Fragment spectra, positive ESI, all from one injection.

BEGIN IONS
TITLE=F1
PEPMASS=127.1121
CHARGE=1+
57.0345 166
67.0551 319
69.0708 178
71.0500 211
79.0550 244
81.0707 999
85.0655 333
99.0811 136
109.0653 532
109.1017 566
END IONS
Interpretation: C8H15O+; most likely C8H14O as [M+H]+. No structure assigned. tR 13.1 min.
Peak assignments: 57.0345 = C3H5O+ (C5H10 lost) | 67.0551 = C5H7+ (C3H8O lost) | 69.0708 = C5H9+ (C3H6O lost) | 71.0500 = C4H7O+ (C4H8 lost) | 79.0550 = C6H7+ (C2H8O lost) | 81.0707 = C6H9+ (C2H6O lost) | 85.0655 = C5H9O+ (C3H6 lost) | 99.0811 = C6H11O+ (C2H4 lost) | 109.1017 = C8H13+ (H2O lost)

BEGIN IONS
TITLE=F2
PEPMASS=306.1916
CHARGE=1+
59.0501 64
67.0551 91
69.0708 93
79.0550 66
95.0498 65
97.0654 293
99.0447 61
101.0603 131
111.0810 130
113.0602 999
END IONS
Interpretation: C14H28NO6+; most likely C14H24O6 as [M+NH4]+. No structure assigned. tR 13.1 min.
Peak assignments: 59.0501 = C3H7O+ | 67.0551 = C5H7+ | 69.0708 = C5H9+ | 79.0550 = C6H7+ | 95.0498 = C6H7O+ | 97.0654 = C6H9O+ | 99.0447 = C5H7O2+ | 101.0603 = C5H9O2+ | 111.0810 = C7H11O+ (C7H17NO5 lost) | 113.0602 = C6H9O2+ (C8H19NO4 lost)

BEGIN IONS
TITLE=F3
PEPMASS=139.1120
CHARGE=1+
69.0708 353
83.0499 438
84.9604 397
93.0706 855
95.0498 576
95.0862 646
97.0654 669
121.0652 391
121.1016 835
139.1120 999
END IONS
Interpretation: Composition C9H15O+; not identified further. tR 13.2 min.
Peak assignments: 69.0708 = C5H9+ (C4H6O lost) | 83.0499 = C5H7O+ (C4H8 lost) | 93.0706 = C7H9+ (C2H6O lost) | 95.0498 = C6H7O+ (C3H8 lost) | 95.0862 = C7H11+ (C2H4O lost) | 97.0654 = C6H9O+ (C3H6 lost) | 121.1016 = C9H13+ (H2O lost) | 139.1120 = C9H15O+ (precursor)

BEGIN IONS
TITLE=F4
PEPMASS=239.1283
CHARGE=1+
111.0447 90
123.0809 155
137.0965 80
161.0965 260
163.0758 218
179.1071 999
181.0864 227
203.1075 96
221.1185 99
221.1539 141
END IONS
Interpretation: Composition C13H19O4+; not identified further. tR 13.2 min.
Peak assignments: 111.0447 = C6H7O2+ (C7H12O2 lost) | 123.0809 = C8H11O+ (C5H8O3 lost) | 137.0965 = C9H13O+ (C4H6O3 lost) | 161.0965 = C11H13O+ (C2H6O3 lost) | 163.0758 = C10H11O2+ (C3H8O2 lost) | 179.1071 = C11H15O2+ (C2H4O2 lost) | 181.0864 = C10H13O3+ (C3H6O lost) | 203.1075 = C13H15O2+ (2 H2O lost) | 221.1185 = C13H17O3+ (H2O lost)

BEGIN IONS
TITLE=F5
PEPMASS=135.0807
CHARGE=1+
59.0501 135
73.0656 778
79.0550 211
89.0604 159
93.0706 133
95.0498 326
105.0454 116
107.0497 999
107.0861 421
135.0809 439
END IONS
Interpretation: Composition C9H11O+; not identified further. tR 13.2 min.
Peak assignments: 59.0501 = C3H7O+ (C6H4 lost) | 79.0550 = C6H7+ (C3H4O lost) | 93.0706 = C7H9+ (C2H2O lost) | 95.0498 = C6H7O+ (C3H4 lost) | 107.0497 = C7H7O+ (C2H4 lost) | 107.0861 = C8H11+ (CO lost) | 135.0809 = C9H11O+ (precursor)

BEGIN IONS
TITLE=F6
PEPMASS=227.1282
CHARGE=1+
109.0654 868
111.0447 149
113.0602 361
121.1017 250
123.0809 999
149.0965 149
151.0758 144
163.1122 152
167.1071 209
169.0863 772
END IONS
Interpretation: C12H19O4+; most likely C12H18O4 as [M+H]+. No structure assigned. tR 13.2 min.
Peak assignments: 109.0654 = C7H9O+ (C5H10O3 lost) | 111.0447 = C6H7O2+ (C6H12O2 lost) | 113.0602 = C6H9O2+ (C6H10O2 lost) | 121.1017 = C9H13+ (C3H6O4 lost) | 123.0809 = C8H11O+ (C4H8O3 lost) | 149.0965 = C10H13O+ (C2H6O3 lost) | 151.0758 = C9H11O2+ (C3H8O2 lost) | 163.1122 = C11H15O+ (CH2O2 + H2O lost) | 167.1071 = C10H15O2+ (C2H4O2 lost) | 169.0863 = C9H13O3+ (C3H6O lost)

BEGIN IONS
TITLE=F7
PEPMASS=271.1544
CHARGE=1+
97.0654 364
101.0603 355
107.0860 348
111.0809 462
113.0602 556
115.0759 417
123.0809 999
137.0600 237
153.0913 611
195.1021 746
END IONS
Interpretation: C14H23O5+; most likely C14H22O5 as [M+H]+. No structure assigned. tR 13.2 min.
Peak assignments: 97.0654 = C6H9O+ (C8H14O4 lost) | 101.0603 = C5H9O2+ (C9H14O3 lost) | 107.0860 = C8H11+ (C6H12O5 lost) | 111.0809 = C7H11O+ (C7H12O4 lost) | 113.0602 = C6H9O2+ (C8H14O3 lost) | 115.0759 = C6H11O2+ (C8H12O3 lost) | 123.0809 = C8H11O+ (C6H12O4 lost) | 137.0600 = C8H9O2+ (C6H14O3 lost) | 153.0913 = C9H13O2+ (C5H10O3 lost) | 195.1021 = C11H15O3+ (C3H8O2 lost)

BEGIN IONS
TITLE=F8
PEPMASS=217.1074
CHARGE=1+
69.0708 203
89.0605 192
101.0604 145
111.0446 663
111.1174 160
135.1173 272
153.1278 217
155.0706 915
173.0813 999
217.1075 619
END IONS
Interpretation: Composition C10H17O5+; not identified further. tR 13.2 min.
Peak assignments: 69.0708 = C5H9+ (C5H8O5 lost) | 89.0605 = C4H9O2+ (C6H8O3 lost) | 101.0604 = C5H9O2+ (C5H8O3 lost) | 111.0446 = C6H7O2+ (C4H10O3 lost) | 111.1174 = C8H15+ (C2H2O5 lost) | 155.0706 = C8H11O3+ (C2H6O2 lost) | 173.0813 = C8H13O4+ (C2H4O lost) | 217.1075 = C10H17O5+ (precursor)

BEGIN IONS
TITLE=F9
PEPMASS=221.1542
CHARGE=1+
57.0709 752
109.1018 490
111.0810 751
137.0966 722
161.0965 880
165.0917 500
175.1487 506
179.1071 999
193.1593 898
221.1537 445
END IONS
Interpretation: Composition C14H21O2+; not identified further. tR 13.2 min.
Peak assignments: 57.0709 = C4H9+ (C10H12O2 lost) | 109.1018 = C8H13+ (C6H8O2 lost) | 111.0810 = C7H11O+ (C7H10O lost) | 137.0966 = C9H13O+ (C5H8O lost) | 161.0965 = C11H13O+ (C3H8O lost) | 165.0917 = C10H13O2+ (C4H8 lost) | 175.1487 = C13H19+ (CH2O2 lost) | 179.1071 = C11H15O2+ (C3H6 lost) | 193.1593 = C13H21O+ (CO lost) | 221.1537 = C14H21O2+ (precursor)

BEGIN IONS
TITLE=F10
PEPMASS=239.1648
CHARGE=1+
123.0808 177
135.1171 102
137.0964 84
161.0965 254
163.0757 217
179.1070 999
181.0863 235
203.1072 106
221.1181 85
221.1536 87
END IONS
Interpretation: Composition C14H23O3+; not identified further. tR 13.2 min.
Peak assignments: 123.0808 = C8H11O+ (C6H12O2 lost) | 135.1171 = C10H15+ (C4H8O3 lost) | 137.0964 = C9H13O+ (C5H10O2 lost) | 161.0965 = C11H13O+ (C3H10O2 lost) | 179.1070 = C11H15O2+ (C3H8O lost) | 181.0863 = C10H13O3+ (C4H10 lost)

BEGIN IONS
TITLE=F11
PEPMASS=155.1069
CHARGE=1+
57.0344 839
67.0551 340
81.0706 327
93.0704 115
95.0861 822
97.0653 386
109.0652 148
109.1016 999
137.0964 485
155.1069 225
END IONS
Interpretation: Composition C9H15O2+; not identified further. tR 13.2 min.
Peak assignments: 57.0344 = C3H5O+ (C6H10O lost) | 67.0551 = C5H7+ (C4H8O2 lost) | 81.0706 = C6H9+ (C3H6O2 lost) | 93.0704 = C7H9+ (C2H6O2 lost) | 95.0861 = C7H11+ (C2H4O2 lost) | 97.0653 = C6H9O+ (C3H6O lost) | 109.0652 = C7H9O+ (C2H6O lost) | 109.1016 = C8H13+ (CH2O2 lost) | 137.0964 = C9H13O+ (H2O lost) | 155.1069 = C9H15O2+ (precursor)

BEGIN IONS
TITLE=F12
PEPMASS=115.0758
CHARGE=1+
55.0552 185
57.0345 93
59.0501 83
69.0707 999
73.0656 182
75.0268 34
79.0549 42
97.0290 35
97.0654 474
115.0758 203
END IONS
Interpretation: Composition C6H11O2+; not identified further. Class: Lactones. May be an in-source fragment of F7. tR 13.2 min.
Peak assignments: 55.0552 = C4H7+ (C2H4O2 lost) | 57.0345 = C3H5O+ (C3H6O lost) | 59.0501 = C3H7O+ (C3H4O lost) | 69.0707 = C5H9+ (CH2O2 lost) | 73.0656 = C4H9O+ (C2H2O lost) | 79.0549 = C6H7+ (2 H2O lost) | 97.0654 = C6H9O+ (H2O lost) | 115.0758 = C6H11O2+ (precursor)

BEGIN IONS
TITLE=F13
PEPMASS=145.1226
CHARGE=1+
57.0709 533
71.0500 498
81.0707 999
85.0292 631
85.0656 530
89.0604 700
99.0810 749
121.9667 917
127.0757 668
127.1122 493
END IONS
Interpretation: Composition C8H17O2+; not identified further. tR 13.2 min.
Peak assignments: 57.0709 = C4H9+ (C4H8O2 lost) | 71.0500 = C4H7O+ (C4H10O lost) | 81.0707 = C6H9+ (C2H8O2 lost) | 85.0656 = C5H9O+ (C3H8O lost) | 99.0810 = C6H11O+ (C2H6O lost) | 127.1122 = C8H15O+ (H2O lost)

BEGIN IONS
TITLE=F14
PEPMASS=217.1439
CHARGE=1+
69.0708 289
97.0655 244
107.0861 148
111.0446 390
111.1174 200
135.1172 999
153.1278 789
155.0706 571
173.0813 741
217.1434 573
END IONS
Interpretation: Composition C11H21O4+; not identified further. tR 13.2 min.
Peak assignments: 69.0708 = C5H9+ (C6H12O4 lost) | 97.0655 = C6H9O+ (C5H12O3 lost) | 107.0861 = C8H11+ (C3H10O4 lost) | 111.0446 = C6H7O2+ (C5H14O2 lost) | 111.1174 = C8H15+ (C3H6O4 lost) | 135.1172 = C10H15+ (CH6O4 lost) | 153.1278 = C10H17O+ (CH2O2 + H2O lost) | 155.0706 = C8H11O3+ (C3H10O lost) | 173.0813 = C8H13O4+ (C3H8 lost) | 217.1434 = C11H21O4+ (precursor)

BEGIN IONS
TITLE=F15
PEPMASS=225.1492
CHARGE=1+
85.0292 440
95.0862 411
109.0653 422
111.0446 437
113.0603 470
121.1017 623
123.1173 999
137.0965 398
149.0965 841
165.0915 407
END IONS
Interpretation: Composition C13H21O3+; not identified further. tR 13.2 min.
Peak assignments: 85.0292 = C4H5O2+ (C9H16O lost) | 95.0862 = C7H11+ (C6H10O3 lost) | 109.0653 = C7H9O+ (C6H12O2 lost) | 111.0446 = C6H7O2+ (C7H14O lost) | 113.0603 = C6H9O2+ (C7H12O lost) | 121.1017 = C9H13+ (C4H8O3 lost) | 123.1173 = C9H15+ (C4H6O3 lost) | 137.0965 = C9H13O+ (C4H8O2 lost) | 149.0965 = C10H13O+ (C3H8O2 lost) | 165.0915 = C10H13O2+ (C3H8O lost)

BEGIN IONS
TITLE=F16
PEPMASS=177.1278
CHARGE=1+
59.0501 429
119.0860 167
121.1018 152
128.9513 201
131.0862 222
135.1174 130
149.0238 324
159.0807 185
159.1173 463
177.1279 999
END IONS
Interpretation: Composition C12H17O+; not identified further. tR 13.2 min.
Peak assignments: 59.0501 = C3H7O+ (C9H10 lost) | 119.0860 = C9H11+ (C3H6O lost) | 121.1018 = C9H13+ (C3H4O lost) | 131.0862 = C10H11+ (C2H6O lost) | 135.1174 = C10H15+ (C2H2O lost) | 159.1173 = C12H15+ (H2O lost) | 177.1279 = C12H17O+ (precursor)

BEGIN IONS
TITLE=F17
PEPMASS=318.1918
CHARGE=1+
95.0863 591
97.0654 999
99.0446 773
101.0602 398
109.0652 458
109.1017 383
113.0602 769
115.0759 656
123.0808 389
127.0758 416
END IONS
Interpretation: C15H28NO6+; most likely C15H24O6 as [M+NH4]+. No structure assigned. tR 13.2 min.
Peak assignments: 95.0863 = C7H11+ | 97.0654 = C6H9O+ | 99.0446 = C5H7O2+ | 101.0602 = C5H9O2+ | 109.0652 = C7H9O+ | 109.1017 = C8H13+ | 113.0602 = C6H9O2+ | 115.0759 = C6H11O2+ | 123.0808 = C8H11O+ (C7H17NO5 lost) | 127.0758 = C7H11O2+ (C8H17NO4 lost)

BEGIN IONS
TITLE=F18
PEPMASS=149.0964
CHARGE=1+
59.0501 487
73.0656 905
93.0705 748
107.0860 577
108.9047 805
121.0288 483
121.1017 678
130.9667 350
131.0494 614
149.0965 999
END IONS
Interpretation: Composition C10H13O+; not identified further. tR 13.2 min.
Peak assignments: 59.0501 = C3H7O+ (C7H6 lost) | 73.0656 = C4H9O+ (C6H4 lost) | 93.0705 = C7H9+ (C3H4O lost) | 107.0860 = C8H11+ (C2H2O lost) | 121.1017 = C9H13+ (CO lost) | 149.0965 = C10H13O+ (precursor)

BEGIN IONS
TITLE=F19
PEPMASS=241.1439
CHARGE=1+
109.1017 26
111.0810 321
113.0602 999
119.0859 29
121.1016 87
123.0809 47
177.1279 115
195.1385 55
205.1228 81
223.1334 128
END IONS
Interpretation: Composition C13H21O4+; not identified further. tR 13.2 min.
Peak assignments: 111.0810 = C7H11O+ (C6H10O3 lost) | 113.0602 = C6H9O2+ (C7H12O2 lost) | 121.1016 = C9H13+ (C4H8O4 lost) | 123.0809 = C8H11O+ (C5H10O3 lost) | 177.1279 = C12H17O+ (CH2O2 + H2O lost) | 195.1385 = C12H19O2+ (CH2O2 lost) | 205.1228 = C13H17O2+ (2 H2O lost) | 223.1334 = C13H19O3+ (H2O lost)

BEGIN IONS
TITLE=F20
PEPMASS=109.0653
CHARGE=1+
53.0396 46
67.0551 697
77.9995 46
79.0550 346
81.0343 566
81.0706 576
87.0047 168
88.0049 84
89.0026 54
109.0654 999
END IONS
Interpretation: Composition C7H9O+; not identified further. tR 13.2 min.
Peak assignments: 53.0396 = C4H5+ (C3H4O lost) | 67.0551 = C5H7+ (C2H2O lost) | 79.0550 = C6H7+ (CH2O lost) | 81.0343 = C5H5O+ (C2H4 lost) | 81.0706 = C6H9+ (CO lost) | 109.0654 = C7H9O+ (precursor)

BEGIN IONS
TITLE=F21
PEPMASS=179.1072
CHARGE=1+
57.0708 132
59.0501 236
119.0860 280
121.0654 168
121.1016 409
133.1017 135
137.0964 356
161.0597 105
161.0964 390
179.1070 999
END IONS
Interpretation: Composition C11H15O2+; not identified further. tR 13.2 min.
Peak assignments: 57.0708 = C4H9+ (C7H6O2 lost) | 59.0501 = C3H7O+ (C8H8O lost) | 119.0860 = C9H11+ (C2H4O2 lost) | 121.0654 = C8H9O+ (C3H6O lost) | 121.1016 = C9H13+ (C2H2O2 lost) | 133.1017 = C10H13+ (CH2O2 lost) | 137.0964 = C9H13O+ (C2H2O lost) | 161.0964 = C11H13O+ (H2O lost) | 179.1070 = C11H15O2+ (precursor)

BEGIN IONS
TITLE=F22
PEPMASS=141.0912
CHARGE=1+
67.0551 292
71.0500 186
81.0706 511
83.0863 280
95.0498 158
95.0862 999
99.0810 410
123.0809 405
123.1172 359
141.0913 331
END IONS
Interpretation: Composition C8H13O2+; not identified further. tR 13.3 min.
Peak assignments: 67.0551 = C5H7+ (C3H6O2 lost) | 71.0500 = C4H7O+ (C4H6O lost) | 81.0706 = C6H9+ (C2H4O2 lost) | 83.0863 = C6H11+ (C2H2O2 lost) | 95.0498 = C6H7O+ (C2H6O lost) | 95.0862 = C7H11+ (CH2O2 lost) | 99.0810 = C6H11O+ (C2H2O lost) | 123.0809 = C8H11O+ (H2O lost) | 141.0913 = C8H13O2+ (precursor)

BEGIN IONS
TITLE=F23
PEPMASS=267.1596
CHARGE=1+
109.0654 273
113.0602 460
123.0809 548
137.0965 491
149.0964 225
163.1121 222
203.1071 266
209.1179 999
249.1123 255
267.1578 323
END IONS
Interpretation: Composition C15H23O4+; not identified further. tR 13.3 min.
Peak assignments: 109.0654 = C7H9O+ (C8H14O3 lost) | 113.0602 = C6H9O2+ (C9H14O2 lost) | 123.0809 = C8H11O+ (C7H12O3 lost) | 137.0965 = C9H13O+ (C6H10O3 lost) | 149.0964 = C10H13O+ (C5H10O3 lost) | 163.1121 = C11H15O+ (C4H8O3 lost) | 203.1071 = C13H15O2+ (C2H8O2 lost) | 209.1179 = C12H17O3+ (C3H6O lost) | 267.1578 = C15H23O4+ (precursor)

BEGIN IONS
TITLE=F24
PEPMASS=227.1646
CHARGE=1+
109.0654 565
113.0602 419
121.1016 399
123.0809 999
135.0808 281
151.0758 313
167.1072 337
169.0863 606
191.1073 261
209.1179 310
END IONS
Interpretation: C13H23O3+; most likely C13H22O3 as [M+H]+. No structure assigned. tR 13.3 min.
Peak assignments: 109.0654 = C7H9O+ (C6H14O2 lost) | 113.0602 = C6H9O2+ (C7H14O lost) | 121.1016 = C9H13+ (C4H10O3 lost) | 123.0809 = C8H11O+ (C5H12O2 lost) | 167.1072 = C10H15O2+ (C3H8O lost) | 169.0863 = C9H13O3+ (C4H10 lost)

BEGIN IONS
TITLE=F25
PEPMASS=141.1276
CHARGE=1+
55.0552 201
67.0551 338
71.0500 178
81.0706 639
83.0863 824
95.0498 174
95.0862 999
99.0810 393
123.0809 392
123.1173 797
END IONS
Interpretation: Composition C9H17O+; not identified further. tR 13.3 min.
Peak assignments: 55.0552 = C4H7+ (C5H10O lost) | 67.0551 = C5H7+ (C4H10O lost) | 71.0500 = C4H7O+ (C5H10 lost) | 81.0706 = C6H9+ (C3H8O lost) | 83.0863 = C6H11+ (C3H6O lost) | 95.0862 = C7H11+ (C2H6O lost) | 99.0810 = C6H11O+ (C3H6 lost) | 123.1173 = C9H15+ (H2O lost)

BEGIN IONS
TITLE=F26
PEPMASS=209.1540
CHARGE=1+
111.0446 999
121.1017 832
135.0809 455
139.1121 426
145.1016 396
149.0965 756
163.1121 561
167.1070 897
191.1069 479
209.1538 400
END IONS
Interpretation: Composition C13H21O2+; not identified further. tR 13.3 min.
Peak assignments: 111.0446 = C6H7O2+ (C7H14 lost) | 121.1017 = C9H13+ (C4H8O2 lost) | 135.0809 = C9H11O+ (C4H10O lost) | 139.1121 = C9H15O+ (C4H6O lost) | 145.1016 = C11H13+ (C2H8O2 lost) | 149.0965 = C10H13O+ (C3H8O lost) | 163.1121 = C11H15O+ (C2H6O lost) | 167.1070 = C10H15O2+ (C3H6 lost) | 209.1538 = C13H21O2+ (precursor)

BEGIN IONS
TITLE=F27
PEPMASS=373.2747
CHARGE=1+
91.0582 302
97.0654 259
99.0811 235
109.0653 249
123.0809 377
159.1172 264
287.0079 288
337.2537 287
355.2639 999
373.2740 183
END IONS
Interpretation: Composition C24H37O3+; not identified further. Class: Steroids and steroid derivatives. tR 13.3 min.
Peak assignments: 97.0654 = C6H9O+ | 99.0811 = C6H11O+ | 109.0653 = C7H9O+ | 123.0809 = C8H11O+ | 159.1172 = C12H15+ | 337.2537 = C24H33O+ (2 H2O lost) | 355.2639 = C24H35O2+ (H2O lost) | 373.2740 = C24H37O3+ (precursor)
Structure candidates for C24H38O4 [M+H-H2O]+, most likely first: 7alpha-hydroxy-3-oxo-5beta-cholan-24-oate, CC(CCC(=O)O)C1CCC2C3C(O)CC4CC(=O)CCC4(C)C3CCC12C 0.05 | 3beta,6beta-Dihydroxychol-4-en-24-oic Acid, CC(CCC(=O)O)C1CCC2C3CC(O)C4=CC(O)CCC4(C)C3CCC12C 0.05 | other 0.90

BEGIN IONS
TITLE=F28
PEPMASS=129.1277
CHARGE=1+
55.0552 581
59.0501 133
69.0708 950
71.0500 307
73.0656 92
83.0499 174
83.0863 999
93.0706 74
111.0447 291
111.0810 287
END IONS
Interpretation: C8H17O+; most likely C8H16O as [M+H]+. No structure assigned. tR 13.3 min.
Peak assignments: 55.0552 = C4H7+ (C4H10O lost) | 59.0501 = C3H7O+ (C5H10 lost) | 69.0708 = C5H9+ (C3H8O lost) | 71.0500 = C4H7O+ (C4H10 lost) | 73.0656 = C4H9O+ (C4H8 lost) | 83.0863 = C6H11+ (C2H6O lost)
Structure candidates for C8H16O [M+H]+, most likely first: 1-Octen-3-ol, C=CC(O)CCCCC 0.11 | 3,4-dimethylhexanal, CCC(C)C(C)CC=O 0.03 | other 0.86

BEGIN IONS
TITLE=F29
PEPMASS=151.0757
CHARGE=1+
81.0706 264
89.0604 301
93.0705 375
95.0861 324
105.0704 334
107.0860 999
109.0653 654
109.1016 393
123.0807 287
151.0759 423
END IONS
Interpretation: Composition C9H11O2+; not identified further. tR 13.3 min.
Peak assignments: 81.0706 = C6H9+ (C3H2O2 lost) | 93.0705 = C7H9+ (C2H2O2 lost) | 95.0861 = C7H11+ (C2O2 lost) | 105.0704 = C8H9+ (CH2O2 lost) | 107.0860 = C8H11+ (CO2 lost) | 109.0653 = C7H9O+ (C2H2O lost) | 123.0807 = C8H11O+ (CO lost) | 151.0759 = C9H11O2+ (precursor)

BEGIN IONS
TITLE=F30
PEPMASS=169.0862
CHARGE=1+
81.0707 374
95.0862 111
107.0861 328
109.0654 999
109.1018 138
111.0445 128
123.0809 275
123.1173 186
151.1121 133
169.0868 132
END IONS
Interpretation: Composition C9H13O3+; not identified further. tR 13.3 min.
Peak assignments: 81.0707 = C6H9+ (C3H4O3 lost) | 95.0862 = C7H11+ (C2H2O3 lost) | 107.0861 = C8H11+ (CH2O3 lost) | 109.0654 = C7H9O+ (C2H4O2 lost) | 111.0445 = C6H7O2+ (C3H6O lost) | 123.0809 = C8H11O+ (CH2O2 lost) | 169.0868 = C9H13O3+ (precursor)

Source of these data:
Source given for the study: C57BL/6
Acquired on: Q-Exactive
Study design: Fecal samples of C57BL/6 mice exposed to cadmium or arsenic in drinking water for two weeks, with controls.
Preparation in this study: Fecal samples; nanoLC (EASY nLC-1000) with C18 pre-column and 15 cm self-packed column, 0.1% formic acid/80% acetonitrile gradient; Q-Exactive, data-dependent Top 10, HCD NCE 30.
This injection: method: nanoLC Q-Exactive positive DDA
Data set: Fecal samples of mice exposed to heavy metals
